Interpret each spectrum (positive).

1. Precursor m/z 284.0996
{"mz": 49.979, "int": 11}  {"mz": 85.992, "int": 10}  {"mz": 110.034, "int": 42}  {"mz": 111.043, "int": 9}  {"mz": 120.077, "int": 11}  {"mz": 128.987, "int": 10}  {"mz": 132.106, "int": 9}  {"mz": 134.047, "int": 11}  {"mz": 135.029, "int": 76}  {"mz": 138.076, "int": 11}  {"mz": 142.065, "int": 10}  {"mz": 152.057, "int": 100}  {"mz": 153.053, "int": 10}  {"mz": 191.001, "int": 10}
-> Likely formula C10H13N5O5 ([M+H]+, ion C10H14N5O5+). Likely class: Purine nucleosides. Observed at 38 s.
Peak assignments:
153.053 C6H7N3O2+•
152.057 C5H6N5O+
135.029 C4H7O5+
134.047 C5H4N5+
120.077 C3H10N3O2+
Candidates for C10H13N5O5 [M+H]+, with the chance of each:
Guanosine, Nc1nc2c(ncn2C2OC(CO)C(O)C2O)c(=O)[nH]1 34%
Crotonoside, Nc1nc(O)nc2c1ncn2C1OC(CO)C(O)C1O 5%
7-beta-Ribofuranosylguanine, Nc1nc2ncn(C3OC(CO)C(O)C3O)c2c(=O)[nH]1 4%
other 57%

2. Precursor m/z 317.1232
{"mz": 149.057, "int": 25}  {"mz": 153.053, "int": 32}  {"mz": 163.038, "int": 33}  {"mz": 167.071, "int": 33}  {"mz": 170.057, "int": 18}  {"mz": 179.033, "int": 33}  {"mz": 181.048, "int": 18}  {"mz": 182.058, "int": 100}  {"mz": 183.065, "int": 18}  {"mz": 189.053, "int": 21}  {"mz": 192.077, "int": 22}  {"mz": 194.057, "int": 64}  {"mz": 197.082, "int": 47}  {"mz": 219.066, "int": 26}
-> Likely formula C14H20O8 ([M+H]+, ion C14H21O8+). Observed at 162 s.
Peak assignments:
219.066 C12H11O4+
194.057 C10H10O4+•
192.077 C11H12O3+•
183.065 C9H11O4+
182.058 C9H10O4+•
170.057 C8H10O4+•
167.071 C9H11O3+
163.038 C9H7O3+

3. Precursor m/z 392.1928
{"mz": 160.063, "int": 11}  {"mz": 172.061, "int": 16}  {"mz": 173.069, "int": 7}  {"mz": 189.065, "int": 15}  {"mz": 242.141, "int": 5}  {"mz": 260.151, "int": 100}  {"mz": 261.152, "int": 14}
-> Likely formula C18H25N5O5 ([M+H]+, ion C18H26N5O5+). Likely class: Purine nucleosides. Observed at 193 s.
Peak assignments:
260.151 C13H18N5O+
189.065 C10H9N2O2+
160.063 C9H8N2O+•
Candidates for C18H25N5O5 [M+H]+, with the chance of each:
CCCCCC(O)c1cnc2c3ncn(C4OC(CO)C(O)C4O)c3ncn12 (in silico) 19%
CCCCCC(O)C#Cc1nc(N)c2ncn(C3OC(CO)C(O)C3O)c2n1 12%
other 69%

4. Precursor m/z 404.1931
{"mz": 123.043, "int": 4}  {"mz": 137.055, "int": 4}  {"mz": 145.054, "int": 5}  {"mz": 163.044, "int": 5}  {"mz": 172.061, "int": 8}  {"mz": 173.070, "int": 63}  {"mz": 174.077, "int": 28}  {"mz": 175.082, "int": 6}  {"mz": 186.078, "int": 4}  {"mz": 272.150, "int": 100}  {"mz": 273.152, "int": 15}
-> Likely formula C19H25N5O5 ([M+H]+, ion C19H26N5O5+). Observed at 203 s.
Peak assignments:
272.150 C14H18N5O+
186.078 C9H8N5+
173.070 C8H7N5+•
137.055 C3H9N2O4+
Candidates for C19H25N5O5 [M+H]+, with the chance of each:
CCCCCC(=O)Cc1cnc2c3ncn(C4OC(CO)C(O)C4O)c3ncn12 (in silico) 23%
other 77%

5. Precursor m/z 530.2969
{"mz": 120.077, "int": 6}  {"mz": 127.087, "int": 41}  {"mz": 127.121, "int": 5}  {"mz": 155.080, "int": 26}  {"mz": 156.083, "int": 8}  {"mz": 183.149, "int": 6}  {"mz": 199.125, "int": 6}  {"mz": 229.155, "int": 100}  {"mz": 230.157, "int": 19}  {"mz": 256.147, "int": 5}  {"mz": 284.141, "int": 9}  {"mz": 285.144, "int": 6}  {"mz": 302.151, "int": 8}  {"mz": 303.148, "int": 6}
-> Likely formula C27H39N5O6 ([M+H]+, ion C27H40N5O6+). Likely class: Polypeptides. Observed at 205 s.
Peak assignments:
285.144 C13H21N2O5+
229.155 C11H21N2O3+
183.149 C10H19N2O+
155.080 C5H9N5O+•
127.087 C6H11N2O+
120.077 C3H10N3O2+
Candidates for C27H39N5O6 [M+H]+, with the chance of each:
CCC(C)C(NC(=O)C1CCCN1C(=O)C(Cc1ccccc1)NC(=O)C1CCCN1C(=O)CN)C(=O)O 49%
CC(C)CC(NC(=O)C1CCCN1C(=O)C(Cc1ccccc1)NC(=O)C1CCCN1C(=O)CN)C(=O)O 21%
other 30%

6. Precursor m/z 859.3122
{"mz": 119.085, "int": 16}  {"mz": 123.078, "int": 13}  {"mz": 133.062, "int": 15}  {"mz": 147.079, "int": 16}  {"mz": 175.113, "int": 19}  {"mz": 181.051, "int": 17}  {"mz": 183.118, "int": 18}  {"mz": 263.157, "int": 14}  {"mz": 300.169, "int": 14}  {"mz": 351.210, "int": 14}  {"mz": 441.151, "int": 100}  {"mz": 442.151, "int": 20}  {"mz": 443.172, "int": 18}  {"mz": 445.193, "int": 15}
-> Composition C44H52NaO16+; not identified further. Another ion of the same compound would help confirm this. Observed at 229 s.
Peak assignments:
300.169 C17H25NaO3+•
133.062 C7H10NaO+
123.078 C6H12NaO+
119.085 C9H11+

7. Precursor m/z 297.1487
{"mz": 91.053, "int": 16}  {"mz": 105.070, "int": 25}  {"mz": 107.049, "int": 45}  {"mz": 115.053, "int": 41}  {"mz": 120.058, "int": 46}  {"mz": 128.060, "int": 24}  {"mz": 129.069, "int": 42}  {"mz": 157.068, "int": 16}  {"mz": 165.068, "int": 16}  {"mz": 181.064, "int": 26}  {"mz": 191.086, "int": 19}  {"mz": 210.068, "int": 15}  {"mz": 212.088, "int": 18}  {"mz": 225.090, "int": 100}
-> Likely formula C19H20O3 ([M+H]+, ion C19H21O3+). Observed at 230 s.
Peak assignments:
225.090 C15H13O2+
210.068 C14H10O2+•
191.086 C15H11+
181.064 C13H9O+
129.069 C10H9+
115.053 C9H7+
107.049 C7H7O+
105.070 C8H9+

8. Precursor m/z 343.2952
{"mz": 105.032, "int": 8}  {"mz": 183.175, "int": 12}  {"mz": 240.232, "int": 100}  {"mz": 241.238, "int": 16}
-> Composition C19H39N2O3+; not identified further. Likely class: Carboxylic acids and derivatives. Observed at 273 s.
Peak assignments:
240.232 C15H30NO+
183.175 C12H23O+

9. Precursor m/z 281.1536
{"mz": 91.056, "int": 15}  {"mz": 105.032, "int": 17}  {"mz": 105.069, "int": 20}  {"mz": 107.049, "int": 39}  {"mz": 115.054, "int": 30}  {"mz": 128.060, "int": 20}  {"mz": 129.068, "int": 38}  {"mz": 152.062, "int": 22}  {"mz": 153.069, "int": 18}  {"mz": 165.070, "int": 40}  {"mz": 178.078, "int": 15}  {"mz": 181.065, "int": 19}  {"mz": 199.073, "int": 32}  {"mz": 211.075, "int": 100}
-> Composition C19H21O2+; not identified further. Observed at 275 s.
Peak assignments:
211.075 C14H11O2+
181.065 C13H9O+
178.078 C14H10+•
165.070 C13H9+
153.069 C12H9+
152.062 C12H8+•
115.054 C9H7+
107.049 C7H7O+
105.069 C8H9+
Candidates, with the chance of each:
Oc1ccc2cc1Oc1ccc(cc1)CCCC=CCC2 as [M+H]+ 30%
Acerogenin B, Oc1ccc2cc1Oc1ccc(cc1)CCCCC(O)CC2 as [M+H-H2O]+ 5%
other 65%

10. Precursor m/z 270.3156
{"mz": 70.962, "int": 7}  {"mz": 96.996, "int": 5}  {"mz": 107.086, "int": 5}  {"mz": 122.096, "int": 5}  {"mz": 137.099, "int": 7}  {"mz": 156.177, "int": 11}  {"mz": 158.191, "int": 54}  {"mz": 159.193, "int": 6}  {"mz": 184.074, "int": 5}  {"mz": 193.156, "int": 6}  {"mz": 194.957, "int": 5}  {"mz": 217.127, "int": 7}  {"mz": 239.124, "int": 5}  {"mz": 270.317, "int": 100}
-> Composition C18H40N+; not identified further. Likely class: Organonitrogen compounds. Observed at 313 s.
Peak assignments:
270.317 C18H40N+ precursor
158.191 C10H24N+

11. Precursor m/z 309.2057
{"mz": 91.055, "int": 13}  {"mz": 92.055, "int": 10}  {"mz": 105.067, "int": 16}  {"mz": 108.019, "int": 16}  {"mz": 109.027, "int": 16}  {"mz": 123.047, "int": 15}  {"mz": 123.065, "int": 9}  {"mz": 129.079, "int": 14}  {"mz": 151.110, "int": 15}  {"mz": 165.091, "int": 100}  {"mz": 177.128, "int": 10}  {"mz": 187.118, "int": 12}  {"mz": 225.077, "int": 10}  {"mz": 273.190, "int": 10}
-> Composition C18H29O4+; not identified further. Observed at 337 s.
Peak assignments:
177.128 C12H17O+
165.091 C10H13O2+
123.065 C4H11O4+
91.055 C7H7+
Candidates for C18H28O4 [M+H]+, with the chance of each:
5-O-Methylembelin, CCCCCCCCCCCC1=C(O)C(=O)C=C(OC)C1=O 11%
(2-hydroxy-3-pentyl-4,6-dipropylphenyl) hydrogen carbonate, CCCCCc1c(CCC)cc(CCC)c(OC(=O)O)c1O 4%
other 85%

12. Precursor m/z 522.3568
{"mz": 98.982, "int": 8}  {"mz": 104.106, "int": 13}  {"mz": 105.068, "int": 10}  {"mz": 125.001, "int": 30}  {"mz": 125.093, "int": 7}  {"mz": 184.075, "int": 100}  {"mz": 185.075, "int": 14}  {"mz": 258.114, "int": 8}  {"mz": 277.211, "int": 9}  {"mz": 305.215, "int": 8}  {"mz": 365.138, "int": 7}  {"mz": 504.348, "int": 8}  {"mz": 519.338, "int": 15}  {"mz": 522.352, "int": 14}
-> Composition C26H53NO7P+; not identified further. Likely class: Glycerophospholipids. Observed at 344 s.
Peak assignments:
522.352 C26H53NO7P+ precursor
184.075 C12H10NO+
104.106 C5H14NO+

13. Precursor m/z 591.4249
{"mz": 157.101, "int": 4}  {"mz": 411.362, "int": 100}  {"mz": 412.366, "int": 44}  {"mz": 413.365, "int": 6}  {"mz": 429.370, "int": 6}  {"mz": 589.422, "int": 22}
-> Likely formula C35H58O7 ([M+H]+, ion C35H59O7+). Observed at 408 s.
Peak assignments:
429.370 C29H49O2+
411.362 C29H47O+
157.101 C12H13+
Candidates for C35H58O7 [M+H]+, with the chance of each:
CCC(CCC(C)C1CCC2C3C(=O)C=C4CC(OC5OC(CO)C(O)C(O)C5O)CCC4(C)C3CCC12C)C(C)C 47%
other 53%

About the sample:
Source given for the study: Homo sapiens
MS platform: maXis
Preparation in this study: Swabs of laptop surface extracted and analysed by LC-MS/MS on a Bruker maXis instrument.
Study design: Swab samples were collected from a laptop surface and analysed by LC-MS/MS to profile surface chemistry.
Setting: laptop surface
Material: laptop surface swab
Dataset: laptop v3
